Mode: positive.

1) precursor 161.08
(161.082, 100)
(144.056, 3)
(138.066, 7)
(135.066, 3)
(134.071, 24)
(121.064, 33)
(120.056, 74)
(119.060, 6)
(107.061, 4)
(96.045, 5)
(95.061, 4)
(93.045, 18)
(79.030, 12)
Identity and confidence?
Unassigned. tR 8.9 min.

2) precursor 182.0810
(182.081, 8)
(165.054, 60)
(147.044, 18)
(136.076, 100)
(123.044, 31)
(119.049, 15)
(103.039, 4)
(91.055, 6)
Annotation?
Tyrosine, C9H11NO3, [M+H]+, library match (level 2). SMILES c1(O)ccc(CC(N)C(=O)O)cc1. Class: Organic acids and derivatives / Carboxylic acids and derivatives. tR 0.8 min.
Fragment ions: 91.055 C7H7+ (loss of C2H5NO3); 119.049 C8H7O+ (loss of CH5NO2); 123.044 C7H7O2+ (loss of C2H5NO); 136.076 C8H10NO+ (loss of CH2O2); 147.044 C9H7O2+ (loss of H2O + NH3); 165.054 C9H9O3+ (loss of NH3); 182.081 precursor

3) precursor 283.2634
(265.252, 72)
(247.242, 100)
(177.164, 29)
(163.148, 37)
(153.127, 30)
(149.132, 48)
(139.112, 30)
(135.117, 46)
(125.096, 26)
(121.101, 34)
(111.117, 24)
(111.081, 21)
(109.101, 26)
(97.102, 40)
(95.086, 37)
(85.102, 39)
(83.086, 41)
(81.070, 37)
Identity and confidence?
C18H34O2, seen as [M+H]+: FA 18:1. (fatty acid). tR 7.2 min.
Fragment ions: 95.086 C7H11+; 97.102 C7H13+; 109.101 C8H13+; 111.081 C7H11O+; 111.117 C8H15+; 121.101 C9H13+; 125.096 C8H13O+; 135.117 C10H15+; 139.112 C9H15O+; 149.132 C11H17+; 153.127 C10H17O+; 247.242 C18H31+ (loss of 2 H2O); 265.252 C18H33O+ (loss of H2O)

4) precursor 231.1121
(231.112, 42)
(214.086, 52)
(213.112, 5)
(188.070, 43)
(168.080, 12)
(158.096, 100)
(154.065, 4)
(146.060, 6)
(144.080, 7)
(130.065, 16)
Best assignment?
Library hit: Tetrahydroharman-3-carboxylic acid; C13H14N2O2; [M+H]+; C1(C)NC(C(=O)O)Cc2c1[nH]c1ccccc21. tR 2.8 min.
Fragment ions: 130.065 C9H8N+ indolylmethyl (quinolinium); 144.080 C10H10N+ (loss of C3H5NO2); 146.060 C9H8NO+ (loss of C4H7NO); 154.065 C11H8N+ (loss of C2H7NO2); 158.096 C11H12N+ (loss of C2H3NO2); 168.080 C12H10N+ (loss of CH5NO2); 188.070 C11H10NO2+ (loss of C2H5N); 214.086 C13H12NO2+ (loss of NH3); 231.112 precursor

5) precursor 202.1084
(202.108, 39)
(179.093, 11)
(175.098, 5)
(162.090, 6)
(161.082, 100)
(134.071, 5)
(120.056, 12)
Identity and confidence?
Level 2: Zeatin | C10H13N5O | [M+H-H2O]+ | CC(=CCNc1ncnc2[nH]cnc12)CO. (Organoheterocyclic compounds > Imidazopyrimidines). tR 9.3 min.
Fragment ions: 120.056 C6H6N3+ (loss of C4H6N2); 134.071 C7H8N3+ (loss of C3H4N2); 161.082 C8H9N4+ (loss of C2H3N); 202.108 precursor

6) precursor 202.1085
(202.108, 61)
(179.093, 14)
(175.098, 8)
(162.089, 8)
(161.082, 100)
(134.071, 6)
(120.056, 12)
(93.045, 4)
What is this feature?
C10H13N5O, seen as [M+H-H2O]+. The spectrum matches Zeatin, CC(=CCNc1ncnc2[nH]cnc12)CO (MSI level 2). No standard was run, so an isomer is possible. tR 9.2 min.
Fragment ions: 120.056 C6H6N3+ (loss of C4H6N2); 134.071 C7H8N3+ (loss of C3H4N2); 161.082 C8H9N4+ (loss of C2H3N); 202.108 precursor

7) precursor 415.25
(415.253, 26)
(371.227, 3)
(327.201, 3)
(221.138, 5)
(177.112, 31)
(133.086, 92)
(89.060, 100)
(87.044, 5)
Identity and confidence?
C18H38O10, seen as [M+H]+. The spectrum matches Nonaethylene glycol, OCCOCCOCCOCCOCCOCCOCCOCCOCCO (MSI level 2). tR 3.0 min.
Fragment ions: 87.044 C4H7O2+; 89.060 C4H9O2+; 133.086 C6H13O3+; 177.112 C8H17O4+; 221.138 C10H21O5+; 327.201 C14H31O8+ (loss of C4H8O2); 371.227 C16H35O9+ (loss of C2H4O); 415.253 precursor

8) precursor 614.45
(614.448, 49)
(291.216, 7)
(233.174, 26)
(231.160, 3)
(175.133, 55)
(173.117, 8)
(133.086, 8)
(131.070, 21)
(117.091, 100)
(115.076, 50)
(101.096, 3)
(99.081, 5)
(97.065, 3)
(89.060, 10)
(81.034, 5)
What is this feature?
Unassigned. tR 5.8 min.

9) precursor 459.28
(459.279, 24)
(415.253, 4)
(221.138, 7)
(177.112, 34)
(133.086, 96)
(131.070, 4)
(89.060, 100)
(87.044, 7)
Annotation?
C20H42O11, [M+H]+: decaethylene glycol or an isomer (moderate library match). OCCOCCOCCOCCOCCOCCOCCOCCOCCOCCO. Compound class: Organic oxygen compounds > Organooxygen compounds. tR 3.1 min.
Fragment ions: 87.044 C4H7O2+; 89.060 C4H9O2+; 131.070 C6H11O3+; 133.086 C6H13O3+; 177.112 C8H17O4+; 221.138 C10H21O5+; 415.253 C18H39O10+ (loss of C2H4O); 459.279 precursor

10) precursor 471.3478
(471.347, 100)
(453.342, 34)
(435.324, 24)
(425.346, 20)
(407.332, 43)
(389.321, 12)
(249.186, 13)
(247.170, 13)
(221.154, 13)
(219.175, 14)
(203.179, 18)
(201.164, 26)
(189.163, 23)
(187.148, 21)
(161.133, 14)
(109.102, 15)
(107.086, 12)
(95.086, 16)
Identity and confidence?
Putatively Asiatic Acid (C30H48O5, [M+H-H2O]+): CC1CCC2(C(=O)O)CCC3(C)C(=CCC4C5(C)CC(O)C(O)C(C)(CO)C5CCC43C)C2C1C A positional isomer or stereoisomer could give the same spectrum. Compound class: Lipids and lipid-like molecules / Prenol lipids. tR 5.8 min.
Fragment ions: 95.086 C7H11+; 107.086 C8H11+; 109.102 C8H13+; 161.133 C12H17+; 187.148 C14H19+; 189.163 C14H21+; 201.164 C15H21+; 203.179 C15H23+; 219.175 C15H23O+; 221.154 C14H21O2+; 247.170 C16H23O2+; 249.186 C16H25O2+; 389.321 C29H41+ (loss of CH6O4); 407.332 C29H43O+ (loss of CH2O2 + H2O); 435.324 C30H43O2+ (loss of 2 H2O); 471.347 precursor

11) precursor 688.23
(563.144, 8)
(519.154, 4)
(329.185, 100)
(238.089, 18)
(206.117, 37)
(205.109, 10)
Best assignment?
No annotation. tR 4.6 min.

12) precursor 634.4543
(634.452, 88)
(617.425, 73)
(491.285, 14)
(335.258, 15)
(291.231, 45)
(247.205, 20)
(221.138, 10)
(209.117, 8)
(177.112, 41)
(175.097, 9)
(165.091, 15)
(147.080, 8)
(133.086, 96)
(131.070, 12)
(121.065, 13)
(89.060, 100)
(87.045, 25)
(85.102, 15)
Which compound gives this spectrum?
Level 3: C33H60O10 | [M+NH4]+ | Nonoxynol-9 or isomer | CCCCCCCCCc1ccc(OCCOCCOCCOCCOCCOCCOCCOCCOCCO)cc1. Belongs to Phenol ethers. tR 7.2 min.
Fragment ions: 85.102 C6H13+; 87.045 C4H7O2+; 89.060 C4H9O2+; 121.065 C8H9O+; 131.070 C6H11O3+; 133.086 C6H13O3+; 147.080 C10H11O+; 165.091 C10H13O2+; 175.097 C8H15O4+; 177.112 C8H17O4+; 209.117 C12H17O3+; 221.138 C10H21O5+; 247.205 C17H27O+; 291.231 C19H31O2+; 335.258 C21H35O3+; 491.285 C24H43O10+; 617.425 C33H61O10+ (loss of NH3); 634.452 precursor

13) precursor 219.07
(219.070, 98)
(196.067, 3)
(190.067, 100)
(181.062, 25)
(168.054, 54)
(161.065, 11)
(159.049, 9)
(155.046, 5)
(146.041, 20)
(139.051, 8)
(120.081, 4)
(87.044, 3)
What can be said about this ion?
Unassigned. tR 2.3 min.

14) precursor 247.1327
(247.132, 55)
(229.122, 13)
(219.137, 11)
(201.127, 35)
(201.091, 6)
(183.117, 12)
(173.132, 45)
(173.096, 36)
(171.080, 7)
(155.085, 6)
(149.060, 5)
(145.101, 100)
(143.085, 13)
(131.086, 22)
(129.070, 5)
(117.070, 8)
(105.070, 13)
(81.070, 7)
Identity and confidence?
C15H22O5, [M+H-2H2O]+: artemisinin or an isomer (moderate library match). CC1CCC2C(C)C(=O)OC3OC4(C)CCC1C32OO4. Compound class: Lipids and lipid-like molecules > Prenol lipids. tR 4.8 min.
Fragment ions: 105.070 C8H9+; 117.070 C9H9+; 129.070 C10H9+; 131.086 C10H11+; 143.085 C11H11+; 145.101 C11H13+; 171.080 C12H11O+ (loss of C3H8O2); 173.096 C12H13O+ (loss of C3H6O2); 173.132 C13H17+ (loss of C2H2O3); 183.117 C14H15+ (loss of CH2O2 + H2O); 201.127 C14H17O+ (loss of CH2O2); 219.137 C14H19O2+ (loss of CO); 229.122 C15H17O2+ (loss of H2O); 247.132 precursor

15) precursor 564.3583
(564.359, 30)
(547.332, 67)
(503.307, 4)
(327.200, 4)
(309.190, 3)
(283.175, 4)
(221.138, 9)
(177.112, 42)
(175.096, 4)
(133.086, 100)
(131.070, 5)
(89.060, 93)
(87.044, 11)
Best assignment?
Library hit: dodecaethylene glycol; C24H50O13; [M+NH4]+; C(COCCOCCOCCO)OCCOCCOCCOCCOCCOCCOCCOCCO. Belongs to Organooxygen compounds. tR 3.4 min.
Fragment ions: 87.044 C4H7O2+; 89.060 C4H9O2+; 131.070 C6H11O3+; 133.086 C6H13O3+; 175.096 C8H15O4+; 177.112 C8H17O4+; 221.138 C10H21O5+; 309.190 C14H29O7+; 503.307 C22H47O12+ (loss of C2H7NO); 547.332 C24H51O13+ (loss of NH3); 564.359 precursor

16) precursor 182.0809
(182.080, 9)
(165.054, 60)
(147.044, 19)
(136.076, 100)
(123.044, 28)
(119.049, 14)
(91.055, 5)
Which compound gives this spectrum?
Level 2: Tyrosine | C9H11NO3 | [M+H]+ | NC(Cc1ccc(O)cc1)C(=O)O. tR 0.9 min.
Fragment ions: 91.055 C7H7+ (loss of C2H5NO3); 119.049 C8H7O+ (loss of CH5NO2); 123.044 C7H7O2+ (loss of C2H5NO); 136.076 C8H10NO+ (loss of CH2O2); 147.044 C9H7O2+ (loss of H2O + NH3); 165.054 C9H9O3+ (loss of NH3); 182.080 precursor

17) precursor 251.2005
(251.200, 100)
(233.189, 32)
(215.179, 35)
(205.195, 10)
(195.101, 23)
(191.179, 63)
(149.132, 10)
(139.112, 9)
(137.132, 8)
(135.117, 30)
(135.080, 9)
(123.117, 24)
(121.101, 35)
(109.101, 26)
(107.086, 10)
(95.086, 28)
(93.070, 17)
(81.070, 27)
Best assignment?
Level 3: C16H26O2 | [M+H]+ | Sclareolide or isomer | CC1(C)CCCC2(C)C1CCC1(C)OC(=O)CC12. tR 6.5 min.
Fragment ions: 81.070 C6H9+; 93.070 C7H9+; 95.086 C7H11+; 107.086 C8H11+; 109.101 C8H13+; 121.101 C9H13+; 123.117 C9H15+; 135.117 C10H15+; 137.132 C10H17+; 149.132 C11H17+; 191.179 C14H23+ (loss of C2H4O2); 215.179 C16H23+ (loss of 2 H2O); 233.189 C16H25O+ (loss of H2O); 251.200 precursor

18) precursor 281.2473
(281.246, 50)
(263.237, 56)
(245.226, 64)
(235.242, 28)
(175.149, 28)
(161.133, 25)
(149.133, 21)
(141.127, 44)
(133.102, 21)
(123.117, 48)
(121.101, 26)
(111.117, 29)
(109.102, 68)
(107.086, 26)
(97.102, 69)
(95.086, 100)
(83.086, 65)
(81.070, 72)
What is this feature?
C18H32O2, [M+H]+: FA 18:2 or an isomer (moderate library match). Belongs to fatty acid. tR 7.5 min.
Fragment ions: 81.070 C6H9+; 83.086 C6H11+; 95.086 C7H11+; 97.102 C7H13+; 107.086 C8H11+; 109.102 C8H13+; 111.117 C8H15+; 121.101 C9H13+; 123.117 C9H15+; 133.102 C10H13+; 149.133 C11H17+; 245.226 C18H29+ (loss of 2 H2O); 263.237 C18H31O+ (loss of H2O); 281.246 precursor

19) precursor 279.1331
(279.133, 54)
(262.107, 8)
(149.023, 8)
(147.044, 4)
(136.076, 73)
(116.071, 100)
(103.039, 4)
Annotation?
C14H18N2O4, seen as [M+H]+. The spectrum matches tyrosyl-proline, NC(Cc1ccc(O)cc1)C(=O)N1CCCC1C(=O)O (MSI level 2). Regioisomers cannot be ruled out by MS2. tR 1.3 min.
Fragment ions: 116.071 C5H10NO2+; 136.076 C8H10NO+ tyrosine immonium; 147.044 C9H7O2+; 262.107 C14H16NO4+ (loss of NH3); 279.133 precursor

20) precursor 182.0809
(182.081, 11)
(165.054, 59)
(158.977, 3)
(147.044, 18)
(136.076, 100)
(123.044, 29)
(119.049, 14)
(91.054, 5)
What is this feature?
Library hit: Tyrosine; C9H11NO3; [M+H]+; NC(Cc1ccc(O)cc1)C(=O)O. A positional isomer or stereoisomer could give the same spectrum. tR 1.1 min.
Fragment ions: 91.054 C7H7+ (loss of C2H5NO3); 119.049 C8H7O+ (loss of CH5NO2); 123.044 C7H7O2+ (loss of C2H5NO); 136.076 C8H10NO+ (loss of CH2O2); 147.044 C9H7O2+ (loss of H2O + NH3); 165.054 C9H9O3+ (loss of NH3); 182.081 precursor

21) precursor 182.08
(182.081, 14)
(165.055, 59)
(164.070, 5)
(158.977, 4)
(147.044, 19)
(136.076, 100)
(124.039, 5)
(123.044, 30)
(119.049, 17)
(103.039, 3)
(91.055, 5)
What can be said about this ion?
Putatively Tyrosine (C9H11NO3, [M+H]+): NC(Cc1ccc(O)cc1)C(=O)O. Compound class: Organic acids and derivatives > Carboxylic acids and derivatives. tR 1.2 min.
Fragment ions: 91.055 C7H7+ (loss of C2H5NO3); 119.049 C8H7O+ (loss of CH5NO2); 123.044 C7H7O2+ (loss of C2H5NO); 136.076 C8H10NO+ (loss of CH2O2); 147.044 C9H7O2+ (loss of H2O + NH3); 165.055 C9H9O3+ (loss of NH3); 182.081 precursor

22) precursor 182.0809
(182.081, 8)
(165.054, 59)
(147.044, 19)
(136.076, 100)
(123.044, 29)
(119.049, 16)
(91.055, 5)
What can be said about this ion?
[M+H]+ of Tyrosine (C9H11NO3); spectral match. NC(Cc1ccc(O)cc1)C(=O)O No standard was run, so an isomer is possible. tR 0.7 min.
Fragment ions: 91.055 C7H7+ (loss of C2H5NO3); 119.049 C8H7O+ (loss of CH5NO2); 123.044 C7H7O2+ (loss of C2H5NO); 136.076 C8H10NO+ (loss of CH2O2); 147.044 C9H7O2+ (loss of H2O + NH3); 165.054 C9H9O3+ (loss of NH3); 182.081 precursor

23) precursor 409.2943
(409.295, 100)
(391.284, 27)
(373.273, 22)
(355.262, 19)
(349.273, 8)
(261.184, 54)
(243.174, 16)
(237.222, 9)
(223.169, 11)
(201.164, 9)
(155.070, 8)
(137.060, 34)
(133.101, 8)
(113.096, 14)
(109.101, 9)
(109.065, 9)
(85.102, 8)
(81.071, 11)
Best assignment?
Unknown. tR 6.3 min.

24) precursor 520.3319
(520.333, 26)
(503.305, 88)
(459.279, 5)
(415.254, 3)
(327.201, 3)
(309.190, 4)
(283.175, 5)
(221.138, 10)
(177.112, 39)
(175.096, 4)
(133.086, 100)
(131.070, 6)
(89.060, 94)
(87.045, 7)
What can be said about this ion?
[M+NH4]+ of C22H46O12. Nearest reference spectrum undecaethylene glycol, C(COCCOCCOCCOCCOCCOCCOCCOCCO)OCCOCCO; the fit is partial, so an isomer is as likely. tR 3.3 min.
Fragment ions: 87.045 C4H7O2+; 89.060 C4H9O2+; 131.070 C6H11O3+; 133.086 C6H13O3+; 175.096 C8H15O4+; 177.112 C8H17O4+; 221.138 C10H21O5+; 503.305 C22H47O12+ (loss of NH3); 520.333 precursor

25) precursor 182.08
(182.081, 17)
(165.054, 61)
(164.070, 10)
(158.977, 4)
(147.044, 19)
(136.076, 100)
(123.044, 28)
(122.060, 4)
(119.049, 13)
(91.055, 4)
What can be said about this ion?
Neutral formula C9H11NO3 ([M+H]+); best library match Tyrosine, SMILES C(c1ccc(O)cc1)C(N)C(=O)O. tR 1.3 min.
Fragment ions: 91.055 C7H7+ (loss of C2H5NO3); 119.049 C8H7O+ (loss of CH5NO2); 123.044 C7H7O2+ (loss of C2H5NO); 136.076 C8H10NO+ (loss of CH2O2); 147.044 C9H7O2+ (loss of H2O + NH3); 165.054 C9H9O3+ (loss of NH3); 182.081 precursor

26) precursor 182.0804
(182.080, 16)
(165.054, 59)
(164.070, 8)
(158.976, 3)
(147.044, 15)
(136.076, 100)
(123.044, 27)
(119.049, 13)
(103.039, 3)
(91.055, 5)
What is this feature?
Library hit: Tyrosine; C9H11NO3; [M+H]+; NC(Cc1ccc(O)cc1)C(=O)O. tR 1.4 min.
Fragment ions: 91.055 C7H7+ (loss of C2H5NO3); 119.049 C8H7O+ (loss of CH5NO2); 123.044 C7H7O2+ (loss of C2H5NO); 136.076 C8H10NO+ (loss of CH2O2); 147.044 C9H7O2+ (loss of H2O + NH3); 165.054 C9H9O3+ (loss of NH3); 182.080 precursor

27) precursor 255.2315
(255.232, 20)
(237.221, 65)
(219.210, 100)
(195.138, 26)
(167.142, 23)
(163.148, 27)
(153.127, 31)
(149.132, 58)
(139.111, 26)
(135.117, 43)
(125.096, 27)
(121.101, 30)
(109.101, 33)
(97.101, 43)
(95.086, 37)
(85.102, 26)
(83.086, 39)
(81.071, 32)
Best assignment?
C16H32O3, seen as [M+H-H2O]+. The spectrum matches 16-hydroxypalmitic acid, C(CCO)CCCCCCCCCCCCC(=O)O (MSI level 2). Branching and double-bond position are not determined by this spectrum. Class: Lipids and lipid-like molecules > Fatty Acyls. tR 7.9 min.
Fragment ions: 81.071 C6H9+; 83.086 C6H11+; 85.102 C6H13+; 95.086 C7H11+; 97.101 C7H13+; 109.101 C8H13+; 121.101 C9H13+; 125.096 C8H13O+; 135.117 C10H15+; 139.111 C9H15O+; 153.127 C10H17O+; 167.142 C11H19O+ (loss of C5H12O); 219.210 C16H27+ (loss of 2 H2O); 237.221 C16H29O+ (loss of H2O); 255.232 precursor

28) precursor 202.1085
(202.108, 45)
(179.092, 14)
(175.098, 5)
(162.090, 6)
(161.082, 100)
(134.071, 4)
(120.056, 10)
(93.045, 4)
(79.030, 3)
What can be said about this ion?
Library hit: Zeatin; C10H13N5O; [M+H-H2O]+; C(CNc1ncnc2[nH]cnc12)=C(C)CO. Stereochemistry is not determined. Belongs to Organoheterocyclic compounds > Imidazopyrimidines. tR 9.6 min.
Fragment ions: 79.030 C4H3N2+; 120.056 C6H6N3+ (loss of C4H6N2); 134.071 C7H8N3+ (loss of C3H4N2); 161.082 C8H9N4+ (loss of C2H3N); 202.108 precursor

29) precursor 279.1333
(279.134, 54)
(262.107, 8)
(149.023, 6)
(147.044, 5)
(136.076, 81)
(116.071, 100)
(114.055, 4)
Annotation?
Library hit: tyrosyl-proline; C14H18N2O4; [M+H]+; NC(Cc1ccc(O)cc1)C(=O)N1CCCC1C(=O)O. tR 1.4 min.
Fragment ions: 114.055 C5H8NO2+; 116.071 C5H10NO2+; 136.076 C8H10NO+ tyrosine immonium; 147.044 C9H7O2+; 149.023 C8H5O3+; 262.107 C14H16NO4+ (loss of NH3); 279.134 precursor

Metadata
Species: Homo sapiens
Acquired on: Q Exactive
This injection: method: Q Exactive; material: feces
Project: AMG SeedGrant
Tags: fecal, American gut, uk gut
Repository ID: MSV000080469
